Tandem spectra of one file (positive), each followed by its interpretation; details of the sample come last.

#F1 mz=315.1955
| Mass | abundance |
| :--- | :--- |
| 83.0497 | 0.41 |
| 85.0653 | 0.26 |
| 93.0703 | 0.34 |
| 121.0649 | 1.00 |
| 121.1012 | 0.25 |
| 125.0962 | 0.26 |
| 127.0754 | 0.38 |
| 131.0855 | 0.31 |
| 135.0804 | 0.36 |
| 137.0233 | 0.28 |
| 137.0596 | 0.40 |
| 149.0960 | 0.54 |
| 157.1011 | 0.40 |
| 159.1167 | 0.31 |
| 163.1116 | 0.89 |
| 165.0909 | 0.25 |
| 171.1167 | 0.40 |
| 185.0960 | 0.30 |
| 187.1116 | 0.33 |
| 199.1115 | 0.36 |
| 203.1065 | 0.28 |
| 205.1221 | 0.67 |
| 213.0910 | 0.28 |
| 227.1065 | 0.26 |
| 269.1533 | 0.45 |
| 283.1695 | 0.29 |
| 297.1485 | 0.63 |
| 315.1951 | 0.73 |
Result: Composition C20H27O3+; not identified further. RT 459 s.
Annotated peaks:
- 315.1951: C20H27O3+ (precursor)
- 283.1695: C19H23O2+ loss of CH4O
- 269.1533: C18H21O2+ loss of C2H6O
- 227.1065: C15H15O2+ loss of C5H12O
- 213.0910: C14H13O2+ loss of C6H14O
- 205.1221: C13H17O2+ loss of C7H10O
- 203.1065: C13H15O2+ loss of C7H12O
- 199.1115: C14H15O+ loss of C6H12O2
- 187.1116: C13H15O+ loss of C7H12O2
- 185.0960: C13H13O+ loss of C7H14O2
- 171.1167: C13H15+ loss of C7H12O3
- 165.0909: C10H13O2+ loss of C10H14O
- 163.1116: C11H15O+ loss of C9H12O2
- 159.1167: C12H15+ loss of C8H12O3
- 157.1011: C12H13+ loss of C8H14O3
- 137.0596: C8H9O2+ loss of C12H18O
- 137.0233: C7H5O3+ loss of C13H22
- 131.0855: C10H11+ loss of C10H16O3
- 127.0754: C7H11O2+ loss of C13H16O
- 125.0962: C8H13O+ loss of C12H14O2
- 121.0649: C8H9O+ loss of C12H18O2
- 93.0703: C7H9+
- 85.0653: C5H9O+
- 83.0497: C5H7O+

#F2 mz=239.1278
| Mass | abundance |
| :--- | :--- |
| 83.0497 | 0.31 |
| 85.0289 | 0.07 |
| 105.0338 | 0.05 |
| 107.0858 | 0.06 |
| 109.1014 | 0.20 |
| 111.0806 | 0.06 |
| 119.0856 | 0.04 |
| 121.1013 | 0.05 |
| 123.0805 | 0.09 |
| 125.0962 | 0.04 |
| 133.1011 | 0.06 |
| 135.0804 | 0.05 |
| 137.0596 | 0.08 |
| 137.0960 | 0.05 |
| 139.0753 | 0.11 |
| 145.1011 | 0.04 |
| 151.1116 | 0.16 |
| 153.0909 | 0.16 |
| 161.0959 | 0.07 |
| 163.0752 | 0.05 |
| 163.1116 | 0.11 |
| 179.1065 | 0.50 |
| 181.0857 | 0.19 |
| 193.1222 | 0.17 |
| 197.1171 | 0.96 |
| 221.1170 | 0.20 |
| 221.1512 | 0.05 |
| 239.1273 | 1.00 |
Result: C13H19O4+; most likely C13H18O4 as [M+H]+. No structure assigned. RT 457 s.
Annotated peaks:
- 239.1273: C13H19O4+ (precursor)
- 221.1170: C13H17O3+ loss of H2O
- 197.1171: C11H17O3+ loss of C2H2O
- 193.1222: C12H17O2+ loss of CH2O2
- 181.0857: C10H13O3+ loss of C3H6O
- 179.1065: C11H15O2+ loss of C2H4O2
- 163.1116: C11H15O+ loss of C2H4O3
- 163.0752: C10H11O2+ loss of C3H8O2
- 161.0959: C11H13O+ loss of C2H6O3
- 153.0909: C9H13O2+ loss of C4H6O2
- 151.1116: C10H15O+ loss of C3H4O3
- 139.0753: C8H11O2+ loss of C5H8O2
- 137.0960: C9H13O+ loss of C4H6O3
- 137.0596: C8H9O2+ loss of C5H10O2
- 125.0962: C8H13O+ loss of C5H6O3
- 119.0856: C9H11+ loss of C4H8O4
- 111.0806: C7H11O+ loss of C6H8O3
- 109.1014: C8H13+ loss of C5H6O4
- 107.0858: C8H11+ loss of C5H8O4
- 105.0338: C7H5O+ loss of C6H14O3
- 85.0289: C4H5O2+ loss of C9H14O2
- 83.0497: C5H7O+ loss of C8H12O3

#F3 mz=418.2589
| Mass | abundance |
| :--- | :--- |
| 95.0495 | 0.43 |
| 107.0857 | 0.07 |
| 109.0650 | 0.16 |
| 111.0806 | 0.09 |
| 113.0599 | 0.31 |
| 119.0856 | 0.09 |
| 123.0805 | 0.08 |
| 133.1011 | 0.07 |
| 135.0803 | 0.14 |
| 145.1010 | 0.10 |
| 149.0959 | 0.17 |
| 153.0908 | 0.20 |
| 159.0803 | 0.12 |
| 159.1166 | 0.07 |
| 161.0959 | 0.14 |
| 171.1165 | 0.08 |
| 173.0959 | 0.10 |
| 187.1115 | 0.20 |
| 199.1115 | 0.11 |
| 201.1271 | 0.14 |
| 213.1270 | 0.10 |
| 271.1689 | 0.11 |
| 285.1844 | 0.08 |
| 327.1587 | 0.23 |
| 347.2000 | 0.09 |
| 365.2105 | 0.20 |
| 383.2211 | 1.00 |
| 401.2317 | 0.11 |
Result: Composition C24H36NO5+; not identified further. RT 455 s.
Annotated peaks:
- 401.2317: C24H33O5+ loss of NH3
- 383.2211: C24H31O4+ loss of H2O + NH3
- 365.2105: C24H29O3+ loss of 2 H2O + NH3
- 347.2000: C24H27O2+ loss of H9NO3
- 285.1844: C19H25O2+ loss of C5H11NO3
- 271.1689: C18H23O2+ loss of C6H13NO3
- 213.1270: C15H17O+
- 201.1271: C14H17O+
- 199.1115: C14H15O+
- 187.1115: C13H15O+
- 173.0959: C12H13O+
- 171.1165: C13H15+
- 161.0959: C11H13O+
- 159.1166: C12H15+
- 159.0803: C11H11O+
- 153.0908: C9H13O2+
- 119.0856: C9H11+
- 113.0599: C6H9O2+
- 111.0806: C7H11O+
- 109.0650: C7H9O+
- 107.0857: C8H11+
- 95.0495: C6H7O+

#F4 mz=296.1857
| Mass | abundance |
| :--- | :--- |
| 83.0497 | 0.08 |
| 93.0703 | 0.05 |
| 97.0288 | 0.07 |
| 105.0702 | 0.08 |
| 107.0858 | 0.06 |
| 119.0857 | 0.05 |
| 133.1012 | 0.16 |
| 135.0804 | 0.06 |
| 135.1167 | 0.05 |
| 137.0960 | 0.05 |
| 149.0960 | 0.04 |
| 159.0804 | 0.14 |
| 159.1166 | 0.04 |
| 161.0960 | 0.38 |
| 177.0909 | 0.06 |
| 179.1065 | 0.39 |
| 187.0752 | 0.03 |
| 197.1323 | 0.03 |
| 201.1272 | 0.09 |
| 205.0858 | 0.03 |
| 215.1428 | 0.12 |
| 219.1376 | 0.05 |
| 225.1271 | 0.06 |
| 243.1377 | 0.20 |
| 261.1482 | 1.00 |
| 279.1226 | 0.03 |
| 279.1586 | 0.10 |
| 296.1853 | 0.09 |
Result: Composition C16H26NO4+; not identified further. RT 460 s.
Annotated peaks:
- 296.1853: C16H26NO4+ (precursor)
- 279.1586: C16H23O4+ loss of NH3
- 261.1482: C16H21O3+ loss of H2O + NH3
- 243.1377: C16H19O2+ loss of 2 H2O + NH3
- 225.1271: C16H17O+ loss of H9NO3
- 219.1376: C14H19O2+ loss of C2H7NO2
- 215.1428: C15H19O+ loss of CH7NO3
- 201.1272: C14H17O+ loss of C2H9NO3
- 179.1065: C11H15O2+ loss of C5H11NO2
- 177.0909: C11H13O2+ loss of C5H13NO2
- 161.0960: C11H13O+ loss of C5H13NO3
- 159.0804: C11H11O+ loss of C5H15NO3
- 137.0960: C9H13O+ loss of C7H13NO3
- 135.1167: C10H15+ loss of C6H11NO4
- 119.0857: C9H11+ loss of C7H15NO4
- 107.0858: C8H11+ loss of C8H15NO4
- 105.0702: C8H9+ loss of C8H17NO4
- 97.0288: C5H5O2+ loss of C11H21NO2
- 93.0703: C7H9+
- 83.0497: C5H7O+

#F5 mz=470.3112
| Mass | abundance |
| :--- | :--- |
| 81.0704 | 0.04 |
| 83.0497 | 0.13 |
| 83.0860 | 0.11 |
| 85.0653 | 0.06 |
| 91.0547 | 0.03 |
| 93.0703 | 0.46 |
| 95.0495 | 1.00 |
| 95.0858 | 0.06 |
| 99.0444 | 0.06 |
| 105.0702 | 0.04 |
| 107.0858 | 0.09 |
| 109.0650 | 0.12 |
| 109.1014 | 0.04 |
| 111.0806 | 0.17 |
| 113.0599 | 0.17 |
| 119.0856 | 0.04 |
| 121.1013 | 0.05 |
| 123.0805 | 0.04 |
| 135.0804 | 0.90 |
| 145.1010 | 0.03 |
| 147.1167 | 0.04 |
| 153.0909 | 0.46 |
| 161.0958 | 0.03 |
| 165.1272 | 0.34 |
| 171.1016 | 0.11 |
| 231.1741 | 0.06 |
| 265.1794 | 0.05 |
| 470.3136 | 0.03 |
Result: C25H44NO7+; most likely C25H40O7 as [M+NH4]+. No structure assigned. RT 461 s.
Annotated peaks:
- 470.3136: C25H44NO7+ (precursor)
- 265.1794: C16H25O3+
- 231.1741: C16H23O+
- 171.1016: C9H15O3+
- 165.1272: C11H17O+
- 153.0909: C9H13O2+
- 147.1167: C11H15+
- 119.0856: C9H11+
- 113.0599: C6H9O2+
- 111.0806: C7H11O+
- 109.1014: C8H13+
- 109.0650: C7H9O+
- 107.0858: C8H11+
- 99.0444: C5H7O2+
- 95.0858: C7H11+
- 95.0495: C6H7O+
- 93.0703: C7H9+
- 85.0653: C5H9O+
- 83.0860: C6H11+
- 83.0497: C5H7O+
- 81.0704: C6H9+

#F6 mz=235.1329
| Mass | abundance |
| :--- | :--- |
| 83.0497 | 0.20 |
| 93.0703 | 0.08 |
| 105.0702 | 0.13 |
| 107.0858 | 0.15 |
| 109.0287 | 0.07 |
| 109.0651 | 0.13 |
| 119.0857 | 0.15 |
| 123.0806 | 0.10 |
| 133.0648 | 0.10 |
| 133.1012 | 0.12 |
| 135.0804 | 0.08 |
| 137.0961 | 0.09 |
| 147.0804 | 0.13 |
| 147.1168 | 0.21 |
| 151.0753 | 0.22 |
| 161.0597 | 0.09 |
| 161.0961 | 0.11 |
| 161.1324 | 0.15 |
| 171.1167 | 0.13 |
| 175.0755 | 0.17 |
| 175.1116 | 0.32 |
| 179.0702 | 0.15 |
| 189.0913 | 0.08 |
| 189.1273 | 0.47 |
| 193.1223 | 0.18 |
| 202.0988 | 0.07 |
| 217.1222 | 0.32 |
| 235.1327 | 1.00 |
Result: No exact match. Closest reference: Terrecyclic Acid, C=C1C(=O)CC2C3CCC(C(=O)O)C12CC3(C)C ([M+H]+ 249.1485), shifted by -14.0157 (-CH2). (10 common, 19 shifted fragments) Formula C14H18O3, [M+H]+. The scaffold is a hypothesis. RT 454 s.
Annotated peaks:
- 235.1327: C14H19O3+ (precursor)
- 217.1222: C14H17O2+ loss of H2O
- 193.1223: C12H17O2+ loss of C2H2O
- 189.1273: C13H17O+ loss of CH2O2
- 179.0702: C10H11O3+ loss of C4H8
- 175.1116: C12H15O+ loss of C2H4O2
- 175.0755: C11H11O2+ loss of C3H8O
- 171.1167: C13H15+ loss of CH2O2 + H2O
- 161.1324: C12H17+ loss of C2H2O3
- 161.0961: C11H13O+ loss of C3H6O2
- 161.0597: C10H9O2+ loss of C4H10O
- 151.0753: C9H11O2+ loss of C5H8O
- 147.1168: C11H15+ loss of C3H4O3
- 147.0804: C10H11O+ loss of C4H8O2
- 133.0648: C9H9O+ loss of C5H10O2
- 119.0857: C9H11+ loss of C5H8O3
- 109.0651: C7H9O+ loss of C7H10O2
- 107.0858: C8H11+ loss of C6H8O3
- 105.0702: C8H9+ loss of C6H10O3
- 93.0703: C7H9+ loss of C7H10O3

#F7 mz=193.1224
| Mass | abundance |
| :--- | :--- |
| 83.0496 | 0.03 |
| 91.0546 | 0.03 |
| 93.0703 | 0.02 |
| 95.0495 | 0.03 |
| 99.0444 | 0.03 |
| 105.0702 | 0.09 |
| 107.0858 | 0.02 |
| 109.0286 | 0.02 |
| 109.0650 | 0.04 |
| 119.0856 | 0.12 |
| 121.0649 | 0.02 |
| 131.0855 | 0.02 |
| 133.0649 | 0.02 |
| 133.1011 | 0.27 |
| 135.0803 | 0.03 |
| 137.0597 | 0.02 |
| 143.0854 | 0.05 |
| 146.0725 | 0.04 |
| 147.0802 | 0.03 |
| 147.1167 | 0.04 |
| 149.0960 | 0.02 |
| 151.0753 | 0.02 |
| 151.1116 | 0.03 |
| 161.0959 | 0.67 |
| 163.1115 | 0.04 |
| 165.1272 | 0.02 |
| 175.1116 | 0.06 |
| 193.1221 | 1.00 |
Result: Composition C12H17O2+; not identified further. RT 454 s.
Annotated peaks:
- 193.1221: C12H17O2+ (precursor)
- 175.1116: C12H15O+ loss of H2O
- 163.1115: C11H15O+ loss of CH2O
- 161.0959: C11H13O+ loss of CH4O
- 151.1116: C10H15O+ loss of C2H2O
- 147.1167: C11H15+ loss of CH2O2
- 143.0854: C11H11+ loss of CH6O2
- 119.0856: C9H11+ loss of C3H6O2
- 109.0650: C7H9O+ loss of C5H8O
- 105.0702: C8H9+ loss of C4H8O2
- 95.0495: C6H7O+ loss of C6H10O
- 91.0546: C7H7+ loss of C5H10O2
- 83.0496: C5H7O+ loss of C7H10O

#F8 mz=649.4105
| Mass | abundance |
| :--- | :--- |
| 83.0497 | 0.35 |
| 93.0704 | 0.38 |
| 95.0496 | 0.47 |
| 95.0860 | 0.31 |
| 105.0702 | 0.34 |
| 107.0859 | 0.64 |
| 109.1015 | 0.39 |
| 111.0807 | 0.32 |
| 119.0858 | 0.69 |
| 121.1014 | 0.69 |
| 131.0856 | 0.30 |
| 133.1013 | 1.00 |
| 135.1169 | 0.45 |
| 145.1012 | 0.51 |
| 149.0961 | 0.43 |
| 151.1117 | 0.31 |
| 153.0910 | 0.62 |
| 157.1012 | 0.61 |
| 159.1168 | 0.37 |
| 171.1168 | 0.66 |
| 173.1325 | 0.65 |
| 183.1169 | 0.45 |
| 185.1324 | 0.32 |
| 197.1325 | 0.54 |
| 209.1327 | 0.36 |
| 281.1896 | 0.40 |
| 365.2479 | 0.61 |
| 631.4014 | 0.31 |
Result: C40H57O7+; most likely C40H56O7 as [M+H]+. No structure assigned. RT 458 s.
Annotated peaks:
- 365.2479: C25H33O2+
- 281.1896: C20H25O+
- 209.1327: C16H17+
- 197.1325: C15H17+
- 185.1324: C14H17+
- 183.1169: C14H15+
- 173.1325: C13H17+
- 171.1168: C13H15+
- 159.1168: C12H15+
- 157.1012: C12H13+
- 153.0910: C9H13O2+
- 151.1117: C10H15O+
- 135.1169: C10H15+
- 131.0856: C10H11+
- 119.0858: C9H11+
- 111.0807: C7H11O+
- 109.1015: C8H13+
- 107.0859: C8H11+
- 105.0702: C8H9+
- 95.0860: C7H11+
- 95.0496: C6H7O+
- 93.0704: C7H9+
- 83.0497: C5H7O+

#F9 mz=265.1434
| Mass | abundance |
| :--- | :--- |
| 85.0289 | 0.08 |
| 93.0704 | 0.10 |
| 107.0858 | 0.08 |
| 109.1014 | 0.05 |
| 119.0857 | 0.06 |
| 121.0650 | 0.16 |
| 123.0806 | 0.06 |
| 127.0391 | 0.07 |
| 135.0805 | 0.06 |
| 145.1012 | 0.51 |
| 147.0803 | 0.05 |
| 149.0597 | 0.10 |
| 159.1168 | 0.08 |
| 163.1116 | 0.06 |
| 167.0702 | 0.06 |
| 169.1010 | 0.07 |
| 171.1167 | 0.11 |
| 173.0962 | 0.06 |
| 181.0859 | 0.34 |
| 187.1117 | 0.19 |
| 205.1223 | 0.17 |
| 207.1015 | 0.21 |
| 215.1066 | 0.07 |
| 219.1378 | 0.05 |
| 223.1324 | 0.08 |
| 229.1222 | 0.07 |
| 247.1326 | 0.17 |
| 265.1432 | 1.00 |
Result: Composition C15H21O4+; not identified further. RT 456 s.
Annotated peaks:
- 265.1432: C15H21O4+ (precursor)
- 247.1326: C15H19O3+ loss of H2O
- 229.1222: C15H17O2+ loss of 2 H2O
- 223.1324: C13H19O3+ loss of C2H2O
- 219.1378: C14H19O2+ loss of CH2O2
- 215.1066: C14H15O2+ loss of CH6O2
- 207.1015: C12H15O3+ loss of C3H6O
- 205.1223: C13H17O2+ loss of C2H4O2
- 187.1117: C13H15O+ loss of C2H6O3
- 181.0859: C10H13O3+ loss of C5H8O
- 173.0962: C12H13O+ loss of C3H8O3
- 171.1167: C13H15+ loss of C2H6O4
- 169.1010: C13H13+ loss of C2H8O4
- 167.0702: C9H11O3+ loss of C6H10O
- 163.1116: C11H15O+ loss of C4H6O3
- 159.1168: C12H15+ loss of C3H6O4
- 149.0597: C9H9O2+ loss of C6H12O2
- 147.0803: C10H11O+ loss of C5H10O3
- 127.0391: C6H7O3+ loss of C9H14O
- 121.0650: C8H9O+ loss of C7H12O3
- 119.0857: C9H11+ loss of C6H10O4
- 109.1014: C8H13+ loss of C7H8O4
- 107.0858: C8H11+ loss of C7H10O4
- 93.0704: C7H9+ loss of C8H12O4
- 85.0289: C4H5O2+ loss of C11H16O2

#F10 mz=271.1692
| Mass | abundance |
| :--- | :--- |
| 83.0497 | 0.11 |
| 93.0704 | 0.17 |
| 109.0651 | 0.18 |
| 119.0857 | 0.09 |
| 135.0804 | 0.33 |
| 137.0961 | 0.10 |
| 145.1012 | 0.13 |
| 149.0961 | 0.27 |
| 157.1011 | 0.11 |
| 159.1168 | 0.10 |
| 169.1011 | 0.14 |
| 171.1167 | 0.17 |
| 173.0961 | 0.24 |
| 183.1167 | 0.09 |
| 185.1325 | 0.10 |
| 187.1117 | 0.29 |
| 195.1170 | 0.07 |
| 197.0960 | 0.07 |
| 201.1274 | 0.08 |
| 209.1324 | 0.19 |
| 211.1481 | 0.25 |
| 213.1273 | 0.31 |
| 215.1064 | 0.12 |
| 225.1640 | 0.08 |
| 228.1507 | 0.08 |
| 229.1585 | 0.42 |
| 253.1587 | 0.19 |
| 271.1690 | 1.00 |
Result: Composition C18H23O2+; not identified further. RT 460 s.
Annotated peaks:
- 271.1690: C18H23O2+ (precursor)
- 253.1587: C18H21O+ loss of H2O
- 229.1585: C16H21O+ loss of C2H2O
- 228.1507: C16H20O+•
- 225.1640: C17H21+ loss of CH2O2
- 215.1064: C14H15O2+ loss of C4H8
- 213.1273: C15H17O+ loss of C3H6O
- 211.1481: C16H19+ loss of C2H4O2
- 209.1324: C16H17+ loss of C2H6O2
- 201.1274: C14H17O+ loss of C4H6O
- 197.0960: C14H13O+ loss of C4H10O
- 195.1170: C15H15+ loss of C3H8O2
- 187.1117: C13H15O+ loss of C5H8O
- 185.1325: C14H17+ loss of C4H6O2
- 183.1167: C14H15+ loss of C4H8O2
- 173.0961: C12H13O+ loss of C6H10O
- 171.1167: C13H15+ loss of C5H8O2
- 169.1011: C13H13+ loss of C5H10O2
- 159.1168: C12H15+ loss of C6H8O2
- 157.1011: C12H13+ loss of C6H10O2
- 137.0961: C9H13O+ loss of C9H10O
- 119.0857: C9H11+ loss of C9H12O2
- 109.0651: C7H9O+ loss of C11H14O
- 93.0704: C7H9+ loss of C11H14O2
- 83.0497: C5H7O+ loss of C13H16O

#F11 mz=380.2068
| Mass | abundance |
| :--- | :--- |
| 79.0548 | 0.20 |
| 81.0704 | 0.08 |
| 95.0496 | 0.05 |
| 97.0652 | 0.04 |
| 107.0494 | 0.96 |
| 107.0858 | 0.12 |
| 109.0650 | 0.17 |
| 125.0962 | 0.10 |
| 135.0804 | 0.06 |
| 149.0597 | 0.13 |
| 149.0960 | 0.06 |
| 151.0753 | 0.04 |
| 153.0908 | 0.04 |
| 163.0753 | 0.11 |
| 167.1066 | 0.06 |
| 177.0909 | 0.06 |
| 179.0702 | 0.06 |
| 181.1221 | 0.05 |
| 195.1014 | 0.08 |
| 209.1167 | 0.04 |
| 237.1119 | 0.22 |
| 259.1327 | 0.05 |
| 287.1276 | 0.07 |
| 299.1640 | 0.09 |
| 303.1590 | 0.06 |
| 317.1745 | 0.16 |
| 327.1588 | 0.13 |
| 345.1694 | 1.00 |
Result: C20H30NO6+; most likely C20H26O6 as [M+NH4]+. No structure assigned. RT 456 s.
Annotated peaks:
- 345.1694: C20H25O5+ loss of H2O + NH3
- 327.1588: C20H23O4+ loss of 2 H2O + NH3
- 317.1745: C19H25O4+ loss of CH5NO2
- 303.1590: C18H23O4+ loss of C2H7NO2
- 299.1640: C19H23O3+ loss of CH7NO3
- 287.1276: C17H19O4+ loss of C3H11NO2
- 259.1327: C16H19O3+ loss of C4H11NO3
- 237.1119: C13H17O4+ loss of C7H13NO2
- 209.1167: C12H17O3+ loss of C8H13NO3
- 195.1014: C11H15O3+ loss of C9H15NO3
- 181.1221: C11H17O2+ loss of C9H13NO4
- 179.0702: C10H11O3+
- 177.0909: C11H13O2+
- 167.1066: C10H15O2+
- 163.0753: C10H11O2+
- 153.0908: C9H13O2+
- 149.0597: C9H9O2+
- 125.0962: C8H13O+
- 109.0650: C7H9O+
- 107.0858: C8H11+
- 107.0494: C7H7O+
- 95.0496: C6H7O+
- 81.0704: C6H9+
- 79.0548: C6H7+

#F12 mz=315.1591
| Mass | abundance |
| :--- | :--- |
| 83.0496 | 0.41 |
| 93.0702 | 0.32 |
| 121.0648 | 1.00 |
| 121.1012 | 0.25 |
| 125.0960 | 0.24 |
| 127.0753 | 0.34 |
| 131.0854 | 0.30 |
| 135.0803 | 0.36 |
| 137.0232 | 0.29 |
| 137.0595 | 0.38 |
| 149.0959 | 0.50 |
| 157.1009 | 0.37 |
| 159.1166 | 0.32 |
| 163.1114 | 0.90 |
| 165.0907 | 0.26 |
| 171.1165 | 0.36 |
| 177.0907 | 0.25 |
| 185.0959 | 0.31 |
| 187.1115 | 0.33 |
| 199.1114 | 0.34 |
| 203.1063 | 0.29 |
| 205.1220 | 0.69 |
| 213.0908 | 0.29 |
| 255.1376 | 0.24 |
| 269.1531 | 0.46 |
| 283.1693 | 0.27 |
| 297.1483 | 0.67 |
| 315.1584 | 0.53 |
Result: Composition C19H23O4+; not identified further. RT 459 s.
Annotated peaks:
- 315.1584: C19H23O4+ (precursor)
- 297.1483: C19H21O3+ loss of H2O
- 269.1531: C18H21O2+ loss of CH2O2
- 255.1376: C17H19O2+ loss of C2H4O2
- 213.0908: C14H13O2+ loss of C5H10O2
- 205.1220: C13H17O2+ loss of C6H6O2
- 203.1063: C13H15O2+ loss of C6H8O2
- 199.1114: C14H15O+ loss of C5H8O3
- 187.1115: C13H15O+ loss of C6H8O3
- 185.0959: C13H13O+ loss of C6H10O3
- 177.0907: C11H13O2+ loss of C8H10O2
- 171.1165: C13H15+ loss of C6H8O4
- 165.0907: C10H13O2+ loss of C9H10O2
- 163.1114: C11H15O+ loss of C8H8O3
- 159.1166: C12H15+ loss of C7H8O4
- 157.1009: C12H13+ loss of C7H10O4
- 137.0595: C8H9O2+ loss of C11H14O2
- 137.0232: C7H5O3+ loss of C12H18O
- 131.0854: C10H11+ loss of C9H12O4
- 127.0753: C7H11O2+ loss of C12H12O2
- 125.0960: C8H13O+ loss of C11H10O3
- 121.0648: C8H9O+ loss of C11H14O3
- 93.0702: C7H9+
- 83.0496: C5H7O+

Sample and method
Source given for the study: Bacillariophyta
Acquired on: Q Exactive
Preparation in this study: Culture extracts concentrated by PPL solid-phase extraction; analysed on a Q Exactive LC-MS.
This injection: extract: PPL solid-phase extraction
Data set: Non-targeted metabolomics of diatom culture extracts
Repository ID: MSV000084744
